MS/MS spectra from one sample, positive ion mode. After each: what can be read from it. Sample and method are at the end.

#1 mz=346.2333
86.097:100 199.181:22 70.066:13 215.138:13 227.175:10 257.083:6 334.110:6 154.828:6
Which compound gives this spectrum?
C16H32N3O5+; most likely C16H31N3O5 as [M+H]+. No structure assigned. Class: Polypeptides. Estimated probability 0.97. RT = 7.1 min.
Fragment ions: 227.175 C12H23N2O2+; 199.181 C11H23N2O+; 86.097 C5H12N+; 70.066 C4H8N+

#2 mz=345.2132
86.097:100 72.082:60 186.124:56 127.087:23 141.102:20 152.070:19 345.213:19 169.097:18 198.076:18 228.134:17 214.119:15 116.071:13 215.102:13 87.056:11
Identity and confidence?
C15H29N4O5+; most likely C15H28N4O5 as [M+H]+. No structure assigned. Estimated probability 0.95. RT = 7.2 min.
Chance of each structure for C15H28N4O5 [M+H]+: Asn-Val-Ile, CCC(C)C(NC(=O)C(NC(=O)C(N)CC(N)=O)C(C)C)C(=O)O 11%; Asn-Val-Leu, CC(C)CC(NC(=O)C(NC(=O)C(N)CC(N)=O)C(C)C)C(=O)O 5%; none of these 84%
Fragment ions: 345.213 C15H29N4O5+ (precursor); 214.119 C9H16N3O3+; 198.076 C7H10N4O3+•; 186.124 C8H16N3O2+; 169.097 C8H13N2O2+; 152.070 C8H10NO2+; 141.102 C7H13N2O+; 127.087 C6H11N2O+; 116.071 C5H10NO2+; 87.056 C3H7N2O+; 86.097 C5H12N+; 72.082 C4H10N+

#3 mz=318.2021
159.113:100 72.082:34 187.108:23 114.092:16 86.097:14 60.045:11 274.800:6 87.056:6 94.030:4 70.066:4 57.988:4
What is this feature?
C14H28N3O5+; most likely C14H27N3O5 as [M+H]+. No structure assigned. Estimated probability 0.99. RT = 7.3 min.
Chance of each structure for C14H27N3O5 [M+H]+: Ser-Val-Leu, CC(C)CC(NC(=O)C(NC(=O)C(N)CO)C(C)C)C(=O)O 15%; Ser-Val-Ile, CCC(C)C(NC(=O)C(NC(=O)C(N)CO)C(C)C)C(=O)O 12%; none of these 73%
Fragment ions: 187.108 C8H15N2O3+; 159.113 C7H15N2O2+; 114.092 C6H12NO+; 87.056 C3H7N2O+; 86.097 C5H12N+; 72.082 C4H10N+; 70.066 C4H8N+; 60.045 C2H6NO+

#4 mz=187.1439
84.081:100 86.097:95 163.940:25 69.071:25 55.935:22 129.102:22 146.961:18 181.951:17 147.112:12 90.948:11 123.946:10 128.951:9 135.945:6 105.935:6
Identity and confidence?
Ion formula C9H19N2O2+; adduct and structure open. Estimated probability 0.98. RT = 7.3 min.
Chance of each structure for C9H18N2O2 [M+H]+: CC(=O)CC(=O)NCCCCCN (in silico) 13%; prop-2-enyl N-(5-aminopentyl)carbamate, C=CCOC(=O)NCCCCCN 3%; none of these 84%
Fragment ions: 147.112 C6H15N2O2+ (C3H4 lost); 129.102 C6H13N2O+ (C3H6O lost); 86.097 C5H12N+; 84.081 C5H10N+; 69.071 C5H9+

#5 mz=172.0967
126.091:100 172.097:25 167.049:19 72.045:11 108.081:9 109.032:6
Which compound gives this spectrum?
C8H14NO3+; most likely C8H13NO3 as [M+H]+. No structure assigned. Class: Carboxylic acids and derivatives. Estimated probability 0.91. RT = 7.4 min.
Chance of each structure for C8H13NO3 [M+H]+: Levetiracetam acid, CCC(C(=O)O)N1CCCC1=O 7%; 4-hydroxy-1-prop-2-enylpyrrolidine-2-carboxylic acid, C=CCN1CC(O)CC1C(=O)O 6%; none of these 87%
Fragment ions: 172.097 C8H14NO3+ (precursor); 126.091 C7H12NO+ (CH2O2 lost); 108.081 C7H10N+ (CH2O2 + H2O lost); 72.045 C3H6NO+

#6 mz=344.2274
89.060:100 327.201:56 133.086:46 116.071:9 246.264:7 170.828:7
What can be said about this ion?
heptaethylene glycol, OCCOCCOCCOCCOCCOCCOCCO; C14H30O8, [M+NH4]+. No standard was run. Estimated probability 0.93. RT = 7.6 min.
Chance of each structure for C14H30O8 [M+NH4]+: heptaethylene glycol, OCCOCCOCCOCCOCCOCCOCCO 93%; none of these 7%
Fragment ions: 133.086 C6H13O3+; 89.060 C4H9O2+

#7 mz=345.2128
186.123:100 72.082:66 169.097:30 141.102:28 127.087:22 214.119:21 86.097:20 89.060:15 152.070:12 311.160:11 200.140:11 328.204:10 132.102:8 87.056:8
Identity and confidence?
C15H29N4O5+; most likely C15H28N4O5 as [M+H]+. No structure assigned. Estimated probability 0.96. RT = 7.6 min.
Chance of each structure for C15H28N4O5 [M+H]+: Asn-Val-Ile, CCC(C)C(NC(=O)C(NC(=O)C(N)CC(N)=O)C(C)C)C(=O)O 11%; Asn-Val-Leu, CC(C)CC(NC(=O)C(NC(=O)C(N)CC(N)=O)C(C)C)C(=O)O 5%; none of these 84%
Fragment ions: 214.119 C9H16N3O3+; 200.140 C9H18N3O2+; 186.123 C8H16N3O2+; 169.097 C8H13N2O2+; 152.070 C8H10NO2+; 141.102 C7H13N2O+; 132.102 C6H14NO2+; 127.087 C6H11N2O+; 89.060 C4H9O2+; 87.056 C3H7N2O+; 86.097 C5H12N+; 72.082 C4H10N+

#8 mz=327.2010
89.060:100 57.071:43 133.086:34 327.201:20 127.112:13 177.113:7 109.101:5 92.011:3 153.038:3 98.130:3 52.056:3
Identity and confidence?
heptaethylene glycol, OCCOCCOCCOCCOCCOCCOCCO; C14H30O8, [M+H]+. No standard was run. Estimated probability 0.94. RT = 7.6 min.
Chance of each structure for C14H30O8 [M+H]+: heptaethylene glycol, OCCOCCOCCOCCOCCOCCOCCO 94%; none of these 6%
Fragment ions: 327.201 C14H31O8+ (precursor); 177.113 C8H17O4+; 133.086 C6H13O3+; 127.112 C8H15O+; 109.101 C8H13+; 89.060 C4H9O2+; 57.071 C4H9+

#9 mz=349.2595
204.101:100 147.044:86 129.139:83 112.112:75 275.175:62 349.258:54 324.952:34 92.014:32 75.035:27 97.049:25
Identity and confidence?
C19H33N4O2+; most likely C19H32N4O2 as [M+H]+. No structure assigned. Estimated probability 0.95. RT = 7.6 min.
Chance of each structure for C19H32N4O2 [M+H]+: NCCCNCCCCNCCCNC(=O)C=Cc1ccc(O)cc1 (in silico) 19%; NCCCNCCCCNCCCNC(=O)C=Cc1cccc(O)c1 13%; none of these 68%
Fragment ions: 349.258 C19H33N4O2+ (precursor); 204.101 C10H12N4O+•; 147.044 C9H7O2+; 129.139 C7H17N2+; 112.112 C7H14N+

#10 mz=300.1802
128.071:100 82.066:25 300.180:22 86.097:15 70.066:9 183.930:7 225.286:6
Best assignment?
Ion formula C15H26NO5+; adduct and structure open. Estimated probability 0.99. RT = 7.7 min.
Fragment ions: 300.180 C15H26NO5+ (precursor); 128.071 C6H10NO2+; 86.097 C5H12N+; 82.066 C5H8N+; 70.066 C4H8N+

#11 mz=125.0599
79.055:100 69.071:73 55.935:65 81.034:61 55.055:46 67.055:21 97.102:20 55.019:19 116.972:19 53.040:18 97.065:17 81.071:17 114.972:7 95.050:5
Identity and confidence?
Ion formula C7H9O2+; adduct and structure open. Estimated probability 1.00. RT = 7.7 min.
Fragment ions: 97.065 C6H9O+ (CO lost); 95.050 C6H7O+ (CH2O lost); 81.071 C6H9+ (CO2 lost); 81.034 C5H5O+ (C2H4O lost); 79.055 C6H7+ (CH2O2 lost); 69.071 C5H9+ (C2O2 lost); 67.055 C5H7+ (C2H2O2 lost); 55.055 C4H7+ (C3H2O2 lost); 55.019 C3H3O+ (C4H6O lost); 53.040 C4H5+ (C3H4O2 lost)

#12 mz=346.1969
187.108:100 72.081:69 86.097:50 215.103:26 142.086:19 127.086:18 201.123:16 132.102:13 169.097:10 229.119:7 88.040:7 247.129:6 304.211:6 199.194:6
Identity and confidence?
C15H28N3O6+; most likely C15H27N3O6 as [M+H]+. No structure assigned. Estimated probability 0.99. RT = 7.8 min.
Chance of each structure for C15H27N3O6 [M+H]+: Val-Asp-Ile, CCC(C)C(NC(=O)C(CC(=O)O)NC(=O)C(N)C(C)C)C(=O)O 9%; Val-Asp-Leu, CC(C)CC(NC(=O)C(CC(=O)O)NC(=O)C(N)C(C)C)C(=O)O 7%; none of these 84%
Fragment ions: 247.129 C10H19N2O5+ (C5H9NO lost); 229.119 C10H17N2O4+; 215.103 C9H15N2O4+; 201.123 C9H17N2O3+; 187.108 C8H15N2O3+; 169.097 C8H13N2O2+; 142.086 C7H12NO2+; 132.102 C6H14NO2+; 127.086 C6H11N2O+; 88.040 C3H6NO2+; 86.097 C5H12N+; 72.081 C4H10N+

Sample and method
MS platform: Q Exactive
Method: iterative inclusion list acquisition
Material: sewage sludge
Dataset: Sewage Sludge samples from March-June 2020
